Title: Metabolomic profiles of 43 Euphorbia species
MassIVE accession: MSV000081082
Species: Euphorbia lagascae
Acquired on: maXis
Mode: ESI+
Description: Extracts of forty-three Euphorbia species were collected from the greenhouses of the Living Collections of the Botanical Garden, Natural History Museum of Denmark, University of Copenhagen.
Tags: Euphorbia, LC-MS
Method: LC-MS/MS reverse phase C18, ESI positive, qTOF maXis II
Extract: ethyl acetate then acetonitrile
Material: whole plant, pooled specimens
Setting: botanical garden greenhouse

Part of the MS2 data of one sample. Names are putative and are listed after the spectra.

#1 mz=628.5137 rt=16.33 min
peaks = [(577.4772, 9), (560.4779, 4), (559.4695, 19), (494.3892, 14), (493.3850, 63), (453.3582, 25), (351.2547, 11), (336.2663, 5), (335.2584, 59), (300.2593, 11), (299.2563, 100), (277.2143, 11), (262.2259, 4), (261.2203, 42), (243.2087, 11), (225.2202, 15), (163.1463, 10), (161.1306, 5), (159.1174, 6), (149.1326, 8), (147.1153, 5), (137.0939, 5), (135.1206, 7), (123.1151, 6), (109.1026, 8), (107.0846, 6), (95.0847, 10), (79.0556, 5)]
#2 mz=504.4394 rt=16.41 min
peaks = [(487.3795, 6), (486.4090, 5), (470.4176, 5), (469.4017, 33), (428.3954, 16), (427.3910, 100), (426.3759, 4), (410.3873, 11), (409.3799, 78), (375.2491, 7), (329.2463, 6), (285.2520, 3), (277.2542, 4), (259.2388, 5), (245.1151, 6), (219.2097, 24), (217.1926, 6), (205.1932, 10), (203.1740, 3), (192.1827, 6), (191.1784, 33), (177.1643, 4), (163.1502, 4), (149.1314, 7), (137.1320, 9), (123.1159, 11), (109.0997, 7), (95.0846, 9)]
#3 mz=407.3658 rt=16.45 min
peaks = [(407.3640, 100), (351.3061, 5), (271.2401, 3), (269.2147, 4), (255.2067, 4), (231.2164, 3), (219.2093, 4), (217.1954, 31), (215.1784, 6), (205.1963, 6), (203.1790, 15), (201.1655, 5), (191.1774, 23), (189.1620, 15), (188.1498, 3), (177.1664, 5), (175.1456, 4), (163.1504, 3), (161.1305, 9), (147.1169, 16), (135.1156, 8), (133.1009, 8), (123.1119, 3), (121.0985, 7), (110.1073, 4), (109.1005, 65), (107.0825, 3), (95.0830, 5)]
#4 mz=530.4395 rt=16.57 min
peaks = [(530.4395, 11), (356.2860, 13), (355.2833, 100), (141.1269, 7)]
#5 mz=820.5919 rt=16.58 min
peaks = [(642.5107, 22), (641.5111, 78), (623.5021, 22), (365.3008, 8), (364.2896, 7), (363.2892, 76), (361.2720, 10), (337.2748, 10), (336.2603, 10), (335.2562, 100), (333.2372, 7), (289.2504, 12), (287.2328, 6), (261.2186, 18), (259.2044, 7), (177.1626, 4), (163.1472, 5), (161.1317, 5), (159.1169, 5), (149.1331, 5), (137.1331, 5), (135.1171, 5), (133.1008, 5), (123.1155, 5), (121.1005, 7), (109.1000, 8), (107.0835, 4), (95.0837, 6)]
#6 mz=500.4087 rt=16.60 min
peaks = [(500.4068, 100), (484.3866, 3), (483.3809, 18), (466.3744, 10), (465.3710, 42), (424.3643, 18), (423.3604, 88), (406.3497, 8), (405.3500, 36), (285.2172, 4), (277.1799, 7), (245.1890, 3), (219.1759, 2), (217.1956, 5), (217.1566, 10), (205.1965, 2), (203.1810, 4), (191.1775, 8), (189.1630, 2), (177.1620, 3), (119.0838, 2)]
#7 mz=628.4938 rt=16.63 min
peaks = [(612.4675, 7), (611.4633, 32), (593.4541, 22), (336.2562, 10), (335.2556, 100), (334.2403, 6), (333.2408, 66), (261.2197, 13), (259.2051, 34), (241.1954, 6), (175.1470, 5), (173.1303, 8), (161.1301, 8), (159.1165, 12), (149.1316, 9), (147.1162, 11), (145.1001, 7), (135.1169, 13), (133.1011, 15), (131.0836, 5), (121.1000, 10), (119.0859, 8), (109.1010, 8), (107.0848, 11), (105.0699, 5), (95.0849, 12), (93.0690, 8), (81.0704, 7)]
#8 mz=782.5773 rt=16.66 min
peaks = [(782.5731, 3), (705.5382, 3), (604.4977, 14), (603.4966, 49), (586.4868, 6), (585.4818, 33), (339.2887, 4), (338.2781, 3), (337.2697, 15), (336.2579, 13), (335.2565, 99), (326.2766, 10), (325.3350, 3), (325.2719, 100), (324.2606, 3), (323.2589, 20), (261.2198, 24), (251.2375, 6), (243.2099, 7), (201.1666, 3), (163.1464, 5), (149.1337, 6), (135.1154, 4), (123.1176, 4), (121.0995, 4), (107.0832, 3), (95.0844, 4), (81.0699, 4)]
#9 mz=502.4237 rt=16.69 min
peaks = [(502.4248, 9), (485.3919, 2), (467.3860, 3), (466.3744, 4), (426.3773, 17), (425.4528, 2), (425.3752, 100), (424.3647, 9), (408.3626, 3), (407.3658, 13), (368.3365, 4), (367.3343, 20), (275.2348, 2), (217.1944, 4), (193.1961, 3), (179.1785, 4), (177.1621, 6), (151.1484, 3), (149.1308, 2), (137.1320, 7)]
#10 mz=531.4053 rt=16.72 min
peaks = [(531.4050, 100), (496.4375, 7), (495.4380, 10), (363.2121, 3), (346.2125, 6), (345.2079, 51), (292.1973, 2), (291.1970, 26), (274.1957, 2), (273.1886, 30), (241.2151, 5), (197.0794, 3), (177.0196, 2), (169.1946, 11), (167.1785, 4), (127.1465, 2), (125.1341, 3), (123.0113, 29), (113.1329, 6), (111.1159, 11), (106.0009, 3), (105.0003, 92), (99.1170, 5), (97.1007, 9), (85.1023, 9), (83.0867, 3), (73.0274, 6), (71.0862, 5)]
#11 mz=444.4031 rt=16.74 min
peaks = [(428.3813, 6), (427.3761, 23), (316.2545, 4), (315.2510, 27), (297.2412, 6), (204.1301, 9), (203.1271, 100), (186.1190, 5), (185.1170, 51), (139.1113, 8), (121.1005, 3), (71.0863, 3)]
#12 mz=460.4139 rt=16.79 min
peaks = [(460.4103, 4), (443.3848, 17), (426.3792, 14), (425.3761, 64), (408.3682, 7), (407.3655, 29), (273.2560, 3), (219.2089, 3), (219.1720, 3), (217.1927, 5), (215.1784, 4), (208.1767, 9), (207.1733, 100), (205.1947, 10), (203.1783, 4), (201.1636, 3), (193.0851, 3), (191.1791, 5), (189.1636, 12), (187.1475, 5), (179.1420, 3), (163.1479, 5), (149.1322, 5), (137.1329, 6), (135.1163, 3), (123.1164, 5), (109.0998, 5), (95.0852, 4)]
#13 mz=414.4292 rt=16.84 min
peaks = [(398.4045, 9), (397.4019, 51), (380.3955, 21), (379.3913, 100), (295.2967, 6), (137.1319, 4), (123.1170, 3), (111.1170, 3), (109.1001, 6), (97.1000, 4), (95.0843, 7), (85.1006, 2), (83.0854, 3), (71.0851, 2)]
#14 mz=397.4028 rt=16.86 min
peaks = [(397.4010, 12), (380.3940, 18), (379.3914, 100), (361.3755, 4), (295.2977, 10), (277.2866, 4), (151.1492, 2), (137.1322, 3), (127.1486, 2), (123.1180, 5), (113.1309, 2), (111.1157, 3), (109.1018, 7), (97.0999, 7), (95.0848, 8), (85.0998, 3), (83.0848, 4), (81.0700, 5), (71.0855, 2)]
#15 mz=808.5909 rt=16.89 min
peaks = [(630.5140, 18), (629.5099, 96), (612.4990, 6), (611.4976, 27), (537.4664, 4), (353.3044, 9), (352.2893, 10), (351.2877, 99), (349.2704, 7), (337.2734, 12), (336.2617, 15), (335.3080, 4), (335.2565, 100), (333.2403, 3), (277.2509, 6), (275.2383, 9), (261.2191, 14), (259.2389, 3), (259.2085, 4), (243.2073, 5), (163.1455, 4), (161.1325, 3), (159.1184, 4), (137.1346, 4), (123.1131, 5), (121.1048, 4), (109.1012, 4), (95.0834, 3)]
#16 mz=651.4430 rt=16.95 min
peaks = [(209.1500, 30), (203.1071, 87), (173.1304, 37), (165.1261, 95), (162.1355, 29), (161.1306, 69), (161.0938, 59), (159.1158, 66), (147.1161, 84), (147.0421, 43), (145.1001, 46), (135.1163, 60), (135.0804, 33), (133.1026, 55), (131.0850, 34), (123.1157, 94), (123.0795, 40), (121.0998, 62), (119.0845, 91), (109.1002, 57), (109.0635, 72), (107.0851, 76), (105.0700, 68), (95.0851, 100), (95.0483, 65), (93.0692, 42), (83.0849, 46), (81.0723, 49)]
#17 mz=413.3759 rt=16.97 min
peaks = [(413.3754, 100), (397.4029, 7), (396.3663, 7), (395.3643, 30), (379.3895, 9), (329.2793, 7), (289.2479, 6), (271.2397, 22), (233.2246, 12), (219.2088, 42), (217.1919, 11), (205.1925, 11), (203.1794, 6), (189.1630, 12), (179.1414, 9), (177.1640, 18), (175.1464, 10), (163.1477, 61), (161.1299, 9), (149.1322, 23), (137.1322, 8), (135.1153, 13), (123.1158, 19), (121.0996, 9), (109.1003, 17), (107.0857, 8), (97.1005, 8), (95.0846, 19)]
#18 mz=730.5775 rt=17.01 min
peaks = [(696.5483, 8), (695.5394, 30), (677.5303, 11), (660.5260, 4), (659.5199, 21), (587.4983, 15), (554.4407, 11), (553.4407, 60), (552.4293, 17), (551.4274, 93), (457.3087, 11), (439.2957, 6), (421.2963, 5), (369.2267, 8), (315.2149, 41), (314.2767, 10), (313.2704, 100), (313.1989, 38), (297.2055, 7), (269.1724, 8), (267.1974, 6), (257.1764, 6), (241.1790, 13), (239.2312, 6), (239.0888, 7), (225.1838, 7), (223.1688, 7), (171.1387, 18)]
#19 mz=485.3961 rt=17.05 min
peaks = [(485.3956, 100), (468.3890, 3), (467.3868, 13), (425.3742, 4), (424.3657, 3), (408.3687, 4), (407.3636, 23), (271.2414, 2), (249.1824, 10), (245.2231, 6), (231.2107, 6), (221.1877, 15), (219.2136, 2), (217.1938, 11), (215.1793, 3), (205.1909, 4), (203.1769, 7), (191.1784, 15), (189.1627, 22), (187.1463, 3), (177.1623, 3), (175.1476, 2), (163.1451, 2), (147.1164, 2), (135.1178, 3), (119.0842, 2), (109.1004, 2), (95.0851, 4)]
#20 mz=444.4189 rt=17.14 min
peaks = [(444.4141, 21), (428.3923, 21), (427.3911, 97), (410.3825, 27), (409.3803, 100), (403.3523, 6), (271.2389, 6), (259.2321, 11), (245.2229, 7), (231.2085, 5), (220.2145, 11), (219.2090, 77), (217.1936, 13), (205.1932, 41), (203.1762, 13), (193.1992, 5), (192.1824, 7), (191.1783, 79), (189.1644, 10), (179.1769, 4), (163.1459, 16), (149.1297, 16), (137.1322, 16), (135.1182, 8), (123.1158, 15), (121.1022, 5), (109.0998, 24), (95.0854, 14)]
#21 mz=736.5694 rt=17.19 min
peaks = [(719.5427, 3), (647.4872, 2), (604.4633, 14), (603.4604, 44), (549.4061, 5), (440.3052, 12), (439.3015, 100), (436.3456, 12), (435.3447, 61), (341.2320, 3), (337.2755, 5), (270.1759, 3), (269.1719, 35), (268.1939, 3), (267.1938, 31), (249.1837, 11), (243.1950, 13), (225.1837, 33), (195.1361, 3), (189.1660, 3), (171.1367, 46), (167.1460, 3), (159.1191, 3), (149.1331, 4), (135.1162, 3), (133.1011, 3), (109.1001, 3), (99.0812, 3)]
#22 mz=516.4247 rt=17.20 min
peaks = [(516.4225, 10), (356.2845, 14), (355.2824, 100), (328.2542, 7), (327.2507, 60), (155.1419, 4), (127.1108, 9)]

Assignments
1 (628.5137): Ion formula C36H70NO7+; adduct and structure open. (p = 0.97).
Peak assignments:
95.0847 C7H11+
107.0846 C8H11+
123.1151 C9H15+
163.1463 C12H19+
225.2202 C15H29O+
243.2087 C18H27+
261.2203 C18H29O+
277.2143 C18H29O2+
299.2563 C18H35O3+
335.2584 C24H33N+•
336.2663 C24H34N+
2 (504.4394): C32H58NO3+; most likely C32H54O3 as [M+NH4]+. No structure assigned.
Peak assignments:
95.0846 C7H11+
109.0997 C8H13+
123.1159 C9H15+
137.1320 C10H17+
191.1784 C14H23+
205.1932 C15H25+
217.1926 C16H25+
219.2097 C16H27+
259.2388 C19H31+
409.3799 C30H49+ loss of C2H9NO3
410.3873 C30H50+•
427.3910 C30H51O+ loss of C2H7NO2
469.4017 C32H53O2+ loss of H2O + NH3
3 (407.3658): Ion formula C30H47+; adduct and structure open.
Possible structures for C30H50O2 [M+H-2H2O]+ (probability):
0.13 Betulin, C=C(C)C1CCC2(CO)CCC3(C)C(CCC4C5(C)CCC(O)C(C)(C)C5CCC43C)C12
0.87 not listed
Peak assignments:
109.1005 C8H13+
189.1620 C14H21+
191.1774 C14H23+
203.1790 C15H23+
215.1784 C16H23+
219.2093 C16H27+
271.2401 C20H31+
407.3640 precursor
4 (530.4395): Ion formula C30H60NO6+; adduct and structure open. (p = 0.94).
Peak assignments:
141.1269 C9H17O+
355.2833 C21H39O4+
530.4395 precursor
5 (820.5919): The ion is best explained as C47H82NO10+.
Peak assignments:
109.1000 C8H13+
123.1155 C9H15+
163.1472 C12H19+
259.2044 C18H27O+
261.2186 C18H29O+
289.2504 C20H33O+
335.2562 C21H35O3+
361.2720 C23H37O3+
363.2892 C26H37N+•
365.3008 C23H41O3+
641.5111 C41H69O5+
6 (500.4087): C32H54NO3+; most likely C32H50O3 as [M+NH4]+. No structure assigned.
Peak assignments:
191.1775 C14H23+
217.1566 C15H21O+
405.3500 C30H45+ loss of C2H9NO3
423.3604 C30H47O+ loss of C2H7NO2
465.3710 C32H49O2+ loss of H2O + NH3
483.3809 C32H51O3+ loss of NH3
500.4068 precursor
7 (628.4938): Fragments are those of a diacylglycerol. Mass fits DG 18:3_18:4, C39H62O5, as [M+NH4]+.
Peak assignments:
93.0690 C7H9+
95.0849 C7H11+
105.0699 C8H9+
107.0848 C8H11+
109.1010 C8H13+
131.0836 C10H11+
145.1001 C11H13+
159.1165 C12H15+
173.1303 C13H17+
175.1470 C13H19+
259.2051 C18H27O+
261.2197 C18H29O+
333.2408 C21H33O3+
335.2556 C21H35O3+
593.4541 C39H61O4+ loss of H2O + NH3
611.4633 C39H63O5+ loss of NH3
8 (782.5773): Precursor ion composition C44H80NO10+; no structure assigned.
Peak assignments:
81.0699 C6H9+
95.0844 C7H11+
163.1464 C12H19+
243.2099 C18H27+
261.2198 C18H29O+
323.2589 C23H33N+•
325.2719 C20H37O3+
335.2565 C21H35O3+
337.2697 C21H37O3+
585.4818 C38H65O4+
782.5731 precursor
9 (502.4237): C32H56NO3+; most likely C32H52O3 as [M+NH4]+. No structure assigned. Likely class: Prenol lipids.
Peak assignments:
137.1320 C10H17+
177.1621 C13H21+
367.3343 C27H43+
407.3658 C30H47+ loss of C2H9NO3
425.3752 C30H49O+ loss of C2H7NO2
502.4248 precursor
10 (531.4053): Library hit: CCCCCCCCCCCCOC(=O)CCSCCC(=O)OCCCCCCC(O)CCCCC; C30H58O5S; [M+H]+. Chain isomers are possible.
Peak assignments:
73.0274 C3H5O2+
97.1007 C7H13+
99.1170 C7H15+
105.0003 C3H5O2S+
111.1159 C8H15+
127.1465 C9H19+
167.1785 C12H23+
169.1946 C12H25+
177.0196 C6H9O4S+
197.0794 C10H13O4+
241.2151 C15H29O2+
291.1970 C15H31O3S+
345.2079 C18H33O4S+
531.4050 precursor
11 (444.4031): C26H54NO4+; most likely C26H50O4 as [M+NH4]+. No structure assigned. Likely class: Fatty Acyls.
Possible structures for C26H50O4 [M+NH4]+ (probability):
0.22 bis (2ethylhexyl) sebacate, CCCCC(CC)COC(=O)CCCCCCCCC(=O)OCC(CC)CCCC
0.08 Dioctyl sebacate, CCCCCCCCOC(=O)CCCCCCCCC(=O)OCCCCCCCC
0.70 not listed
Peak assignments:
139.1113 C9H15O+
203.1271 C10H19O4+
315.2510 C18H35O4+
427.3761 C26H51O4+ loss of NH3
12 (460.4139): C30H54NO2+; most likely C30H50O2 as [M+NH4]+. No structure assigned.
Peak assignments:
109.0998 C8H13+
123.1164 C9H15+
163.1479 C12H19+
187.1475 C14H19+
203.1783 C15H23+
207.1733 C14H23O+
217.1927 C16H25+
407.3655 C30H47+ loss of 2 H2O + NH3
425.3761 C30H49O+ loss of H2O + NH3
443.3848 C30H51O2+ loss of NH3
460.4103 precursor
13 (414.4292): C26H56NO2+; most likely C26H52O2 as [M+NH4]+. No structure assigned. (p = 0.99).
Peak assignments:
95.0843 C7H11+
97.1000 C7H13+
109.1001 C8H13+
137.1319 C10H17+
379.3913 C26H51O+ loss of H2O + NH3
397.4019 C26H53O2+ loss of NH3
14 (397.4028): Ion formula C26H53O2+; adduct and structure open. May be an in-source fragment of 13.
Peak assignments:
81.0700 C6H9+
95.0848 C7H11+
97.0999 C7H13+
295.2977 C20H39O+
379.3914 C26H51O+ loss of H2O
397.4010 precursor
15 (808.5909): Level 3: MGDG 18:3_19:2 | C46H78O10 | [M+NH4]+.
Peak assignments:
261.2191 C18H29O+
277.2509 C19H33O+
335.2565 C21H35O3+
337.2734 C24H35N+•
349.2704 C22H37O3+
351.2877 C22H39O3+
611.4976 C40H67O4+
629.5099 C40H69O5+
16 (651.4430): Tentative composition C37H63O9+. (p = 0.89).
Peak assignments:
83.0849 C6H11+
93.0692 C7H9+
95.0483 C6H7O+
95.0851 C7H11+
105.0700 C8H9+
107.0851 C8H11+
109.0635 C7H9O+
109.1002 C8H13+
119.0845 C9H11+
123.0795 C8H11O+
123.1157 C9H15+
131.0850 C10H11+
135.0804 C9H11O+
145.1001 C11H13+
147.0421 C9H7O2+
159.1158 C12H15+
165.1261 C11H17O+
173.1304 C13H17+
17 (413.3759): Ion formula C29H49O+; adduct and structure open.
Peak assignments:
95.0846 C7H11+
97.1005 C7H13+
109.1003 C8H13+
123.1158 C9H15+
137.1322 C10H17+
163.1477 C12H19+
175.1464 C13H19+
179.1414 C12H19O+
189.1630 C14H21+
205.1925 C15H25+
219.2088 C16H27+
233.2246 C17H29+
271.2397 C20H31+
395.3643 C29H47+ loss of H2O
413.3754 precursor
18 (730.5775): C41H80NO9+; most likely C41H76O9 as [M+NH4]+. No structure assigned.
Peak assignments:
223.1688 C14H23O2+
225.1838 C14H25O2+
239.0888 C12H15O5+
241.1790 C14H25O3+
269.1724 C15H25O4+
313.1989 C17H29O5+
313.2704 C19H37O3+
315.2149 C17H31O5+
553.4407 C33H61O6+
587.4983 C38H67O4+
659.5199 C41H71O6+ loss of H9NO3
677.5303 C41H73O7+ loss of 2 H2O + NH3
695.5394 C41H75O8+ loss of H2O + NH3
19 (485.3961): C32H53O3+; most likely C32H52O3 as [M+H]+. No structure assigned.
Peak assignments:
95.0851 C7H11+
109.1004 C8H13+
119.0842 C9H11+
175.1476 C13H19+
177.1623 C13H21+
187.1463 C14H19+
189.1627 C14H21+
191.1784 C14H23+
203.1769 C15H23+
217.1938 C16H25+
221.1877 C15H25O+
245.2231 C18H29+
249.1824 C16H25O2+
271.2414 C20H31+
407.3636 C30H47+ loss of C2H6O3
424.3657 C30H48O+•
425.3742 C30H49O+ loss of C2H4O2
467.3868 C32H51O2+ loss of H2O
485.3956 precursor
20 (444.4189): C30H54NO+; most likely C30H50O as [M+NH4]+. No structure assigned.
Possible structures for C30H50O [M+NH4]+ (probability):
0.11 beta-amyrin, CC1(C)CCC2(C)CCC3(C)C(=CCC4C5(C)CCC(O)C(C)(C)C5CCC43C)C2C1
0.04 CC(C)C1=C2CCC3(C)C(CCC4C5(C)CCC(O)C(C)(C)C5CCC43C)C2(C)CC1
0.85 not listed
Peak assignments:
95.0854 C7H11+
109.0998 C8H13+
123.1158 C9H15+
137.1322 C10H17+
163.1459 C12H19+
191.1783 C14H23+
205.1932 C15H25+
217.1936 C16H25+
219.2090 C16H27+
231.2085 C17H27+
271.2389 C20H31+
409.3803 C30H49+ loss of H2O + NH3
427.3911 C30H51O+ loss of NH3
444.4141 precursor
21 (736.5694): Ion formula C43H78NO8+; adduct and structure open. Likely class: Glycerolipids. (p = 0.95).
Peak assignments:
171.1367 C10H19O2+
225.1837 C14H25O2+
243.1950 C14H27O3+
249.1837 C16H25O2+
267.1938 C16H27O3+
269.1719 C15H25O4+
435.3447 C27H47O4+
439.3015 C25H43O6+
22 (516.4247): C29H58NO6+; most likely C29H54O6 as [M+NH4]+. No structure assigned. (p = 0.99).
Peak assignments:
127.1108 C8H15O+
155.1419 C10H19O+
327.2507 C19H35O4+
355.2824 C21H39O4+
516.4225 precursor
